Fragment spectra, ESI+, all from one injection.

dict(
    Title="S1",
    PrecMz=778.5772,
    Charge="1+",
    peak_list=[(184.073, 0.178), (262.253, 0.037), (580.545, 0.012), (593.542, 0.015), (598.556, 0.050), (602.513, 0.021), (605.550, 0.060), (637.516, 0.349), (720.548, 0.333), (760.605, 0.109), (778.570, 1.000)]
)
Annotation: Level 4: C45H81NO7P+. RT 395 s.
Peaks: 184.073 C5H15NO4P+; 262.253 C18H32N+; 598.556 C40H72NO2+; 602.513 C38H68NO4+; 605.550 C39H73O4+; 720.548 C43H77O6P+•; 778.570 C45H81NO7P+ (precursor)

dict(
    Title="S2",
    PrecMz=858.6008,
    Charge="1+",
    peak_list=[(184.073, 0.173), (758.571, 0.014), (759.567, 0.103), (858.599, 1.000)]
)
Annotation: C50H85NO8P+; most likely C50H84NO8P as [M+H]+. No structure assigned. RT 391 s.
Peaks: 184.073 C5H15NO4P+; 759.567 C46H80O6P+ (loss of C4H5NO2); 858.599 C50H85NO8P+ (precursor)

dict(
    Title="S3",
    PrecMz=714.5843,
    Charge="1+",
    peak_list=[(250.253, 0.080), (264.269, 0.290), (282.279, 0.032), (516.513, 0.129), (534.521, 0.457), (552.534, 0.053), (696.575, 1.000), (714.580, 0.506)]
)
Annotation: [M+H]+ of C41H79NO8. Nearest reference: HexCer 18:1;O2/17:0; the fit is partial. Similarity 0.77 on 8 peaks. RT 395 s.
Peaks: 264.269 C18H34N+; 282.279 C18H36NO+; 516.513 C35H66NO+; 534.521 C35H68NO2+; 696.575 C41H78NO7+ (loss of H2O)

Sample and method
Sample origin: Mus musculus
Time: 36 weeks of age
Genotype: wild type
Strain: BL6 (C57BL/6J)
Material: sciatic nerve
Treatment: control diet
Method: QTOF positive mode
Study: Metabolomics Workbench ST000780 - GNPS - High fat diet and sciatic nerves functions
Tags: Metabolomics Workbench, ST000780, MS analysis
